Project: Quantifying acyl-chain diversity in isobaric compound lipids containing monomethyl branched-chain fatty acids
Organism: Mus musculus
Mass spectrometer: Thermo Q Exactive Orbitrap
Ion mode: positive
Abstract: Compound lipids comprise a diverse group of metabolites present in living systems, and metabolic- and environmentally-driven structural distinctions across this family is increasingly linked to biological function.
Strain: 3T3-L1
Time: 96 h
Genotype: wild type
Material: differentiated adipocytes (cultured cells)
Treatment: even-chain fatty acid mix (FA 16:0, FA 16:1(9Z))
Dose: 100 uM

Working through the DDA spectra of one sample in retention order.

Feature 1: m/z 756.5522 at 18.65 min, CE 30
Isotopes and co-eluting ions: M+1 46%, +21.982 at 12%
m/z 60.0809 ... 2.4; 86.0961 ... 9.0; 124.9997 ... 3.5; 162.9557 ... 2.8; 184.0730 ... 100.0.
[M+H]+ of PC 34:3, C42H78NO8P (rule-based lipid annotation).
Peak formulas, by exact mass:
  86.0961 C5H12N+
  184.0730 C5H15NO4P+

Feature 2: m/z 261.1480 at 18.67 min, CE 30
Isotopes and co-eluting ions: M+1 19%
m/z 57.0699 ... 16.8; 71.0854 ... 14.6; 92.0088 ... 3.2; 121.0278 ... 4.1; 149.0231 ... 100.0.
Composition C16H21O3+; not identified further. Likely class: Benzene and substituted derivatives.
Peak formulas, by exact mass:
  57.0699 C4H9+
  71.0854 C5H11+
  121.0278 C7H5O2+
  149.0231 C8H5O3+

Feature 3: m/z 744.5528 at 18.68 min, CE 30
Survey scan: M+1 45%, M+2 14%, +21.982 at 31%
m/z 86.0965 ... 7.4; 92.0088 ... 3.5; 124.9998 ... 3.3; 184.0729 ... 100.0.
Composition C41H79NO8P+; not identified further.
Peak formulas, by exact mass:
  86.0965 C5H12N+
  184.0729 C5H15NO4P+

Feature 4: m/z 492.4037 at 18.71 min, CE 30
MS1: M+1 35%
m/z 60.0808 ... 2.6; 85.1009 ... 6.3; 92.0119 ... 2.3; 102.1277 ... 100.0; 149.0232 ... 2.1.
Ion formula probably C30H54NO4+.
Peak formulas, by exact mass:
  85.1009 C6H13+

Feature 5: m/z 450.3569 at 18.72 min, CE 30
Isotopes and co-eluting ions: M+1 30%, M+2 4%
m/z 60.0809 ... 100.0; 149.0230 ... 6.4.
Composition C27H48NO4+; not identified further.
Peak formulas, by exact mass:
  60.0809 C3H10N+
  149.0230 C8H5O3+

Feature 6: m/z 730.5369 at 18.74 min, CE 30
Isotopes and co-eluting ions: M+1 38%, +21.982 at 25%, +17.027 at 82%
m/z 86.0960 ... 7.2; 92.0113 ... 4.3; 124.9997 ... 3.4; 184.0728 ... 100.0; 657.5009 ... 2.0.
[M+H]+ of PC 32:2, C40H76NO8P (rule-based lipid annotation).
Peak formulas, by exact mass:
  86.0960 C5H12N+
  184.0728 C5H15NO4P+

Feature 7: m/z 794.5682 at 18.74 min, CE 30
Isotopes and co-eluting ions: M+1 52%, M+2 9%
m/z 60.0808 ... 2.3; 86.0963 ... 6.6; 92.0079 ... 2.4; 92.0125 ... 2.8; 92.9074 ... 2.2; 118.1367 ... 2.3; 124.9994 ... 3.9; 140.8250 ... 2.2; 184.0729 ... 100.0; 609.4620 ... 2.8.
Composition C45H81NO8P+; not identified further.
Peak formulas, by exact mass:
  86.0963 C5H12N+
  184.0729 C5H15NO4P+

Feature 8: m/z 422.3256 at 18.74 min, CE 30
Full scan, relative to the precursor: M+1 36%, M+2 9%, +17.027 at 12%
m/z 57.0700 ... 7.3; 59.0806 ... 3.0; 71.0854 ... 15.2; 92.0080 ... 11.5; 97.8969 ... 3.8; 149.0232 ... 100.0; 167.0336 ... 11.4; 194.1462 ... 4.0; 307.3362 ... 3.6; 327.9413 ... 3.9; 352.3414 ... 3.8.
C25H44NO4+; most likely C25H40O4 as [M+NH4]+. No structure assigned.
Peak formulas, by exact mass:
  57.0700 C4H9+
  71.0854 C5H11+
  149.0232 C8H5O3+
  167.0336 C8H7O4+

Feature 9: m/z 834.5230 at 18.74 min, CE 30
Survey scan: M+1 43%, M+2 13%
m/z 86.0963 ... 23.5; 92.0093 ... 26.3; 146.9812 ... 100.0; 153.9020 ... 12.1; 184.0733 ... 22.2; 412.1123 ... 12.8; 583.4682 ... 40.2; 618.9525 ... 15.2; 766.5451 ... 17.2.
Unassigned.

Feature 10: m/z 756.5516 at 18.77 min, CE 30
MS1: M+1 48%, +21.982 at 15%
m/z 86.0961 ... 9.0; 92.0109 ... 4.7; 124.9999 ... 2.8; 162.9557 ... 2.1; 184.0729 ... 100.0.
PC 34:3, C42H78NO8P, [M+H]+; phosphatidylcholine by its class-specific fragments.
Peak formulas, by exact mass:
  86.0961 C5H12N+
  184.0729 C5H15NO4P+

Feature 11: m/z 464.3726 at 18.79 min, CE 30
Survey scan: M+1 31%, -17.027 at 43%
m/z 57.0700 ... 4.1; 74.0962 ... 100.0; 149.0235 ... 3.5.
Ion formula probably C28H50NO4+.
Peak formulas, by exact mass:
  57.0700 C4H9+
  74.0962 C4H12N+

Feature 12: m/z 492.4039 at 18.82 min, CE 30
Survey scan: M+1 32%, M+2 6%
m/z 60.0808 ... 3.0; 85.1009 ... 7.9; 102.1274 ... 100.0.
Ion formula probably C30H54NO4+.
Peak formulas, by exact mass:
  85.1009 C6H13+

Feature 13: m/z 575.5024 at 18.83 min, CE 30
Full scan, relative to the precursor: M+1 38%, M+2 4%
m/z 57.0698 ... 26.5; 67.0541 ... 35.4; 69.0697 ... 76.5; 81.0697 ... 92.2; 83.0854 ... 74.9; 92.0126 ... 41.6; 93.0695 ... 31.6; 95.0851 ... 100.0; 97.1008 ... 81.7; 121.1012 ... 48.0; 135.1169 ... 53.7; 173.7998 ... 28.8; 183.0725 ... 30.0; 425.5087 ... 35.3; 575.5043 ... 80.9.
Composition C37H67O4+; not identified further.
Peak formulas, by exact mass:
  57.0698 C4H9+
  67.0541 C5H7+
  69.0697 C5H9+
  81.0697 C6H9+
  83.0854 C6H11+
  93.0695 C7H9+
  95.0851 C7H11+
  97.1008 C7H13+
  121.1012 C9H13+
  135.1169 C10H15+
  575.5043 precursor

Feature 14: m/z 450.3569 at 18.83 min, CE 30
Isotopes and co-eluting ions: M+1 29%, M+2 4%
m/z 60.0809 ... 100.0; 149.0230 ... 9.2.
Composition C27H48NO4+; not identified further.
Peak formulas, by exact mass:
  60.0809 C3H10N+
  149.0230 C8H5O3+

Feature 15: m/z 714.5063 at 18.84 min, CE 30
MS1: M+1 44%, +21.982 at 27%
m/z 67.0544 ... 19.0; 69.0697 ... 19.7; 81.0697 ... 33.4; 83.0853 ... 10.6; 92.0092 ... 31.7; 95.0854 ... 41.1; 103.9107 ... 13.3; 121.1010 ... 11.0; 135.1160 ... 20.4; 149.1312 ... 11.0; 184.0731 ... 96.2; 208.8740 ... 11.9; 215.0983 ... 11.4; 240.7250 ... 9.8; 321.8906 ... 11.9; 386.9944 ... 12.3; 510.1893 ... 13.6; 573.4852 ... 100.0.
Composition C39H73NO8P+; not identified further.
Peak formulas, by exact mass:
  67.0544 C5H7+
  69.0697 C5H9+
  81.0697 C6H9+
  83.0853 C6H11+
  95.0854 C7H11+
  121.1010 C9H13+
  135.1160 C10H15+
  149.1312 C11H17+
  184.0731 C5H15NO4P+
  573.4852 C37H65O4+

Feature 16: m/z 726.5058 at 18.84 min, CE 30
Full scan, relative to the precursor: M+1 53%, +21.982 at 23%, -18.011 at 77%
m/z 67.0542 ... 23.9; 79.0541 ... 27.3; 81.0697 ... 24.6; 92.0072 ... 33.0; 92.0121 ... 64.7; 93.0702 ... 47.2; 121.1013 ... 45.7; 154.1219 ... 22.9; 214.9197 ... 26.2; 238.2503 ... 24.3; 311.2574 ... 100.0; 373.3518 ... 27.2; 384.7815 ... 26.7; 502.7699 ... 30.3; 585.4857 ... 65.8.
Level 3: PE 35:4 | C40H72NO8P | [M+H]+.
Peak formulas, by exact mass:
  67.0542 C5H7+
  79.0541 C6H7+
  81.0697 C6H9+
  93.0702 C7H9+
  121.1013 C9H13+
  154.1219 C9H16NO+
  311.2574 C19H35O3+
  585.4857 C38H65O4+

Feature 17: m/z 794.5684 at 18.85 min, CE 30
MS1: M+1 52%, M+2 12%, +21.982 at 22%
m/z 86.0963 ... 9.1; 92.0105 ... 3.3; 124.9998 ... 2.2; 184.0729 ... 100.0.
Composition C45H81NO8P+; not identified further. Likely class: Glycerophospholipids.
Peak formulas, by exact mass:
  86.0963 C5H12N+
  184.0729 C5H15NO4P+

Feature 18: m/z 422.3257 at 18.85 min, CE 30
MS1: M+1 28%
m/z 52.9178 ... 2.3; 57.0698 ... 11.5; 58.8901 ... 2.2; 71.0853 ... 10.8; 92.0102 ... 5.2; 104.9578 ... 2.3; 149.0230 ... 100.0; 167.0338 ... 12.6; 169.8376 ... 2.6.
C25H44NO4+; most likely C25H40O4 as [M+NH4]+. No structure assigned.
Peak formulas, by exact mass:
  57.0698 C4H9+
  71.0853 C5H11+
  149.0230 C8H5O3+
  167.0338 C8H7O4+
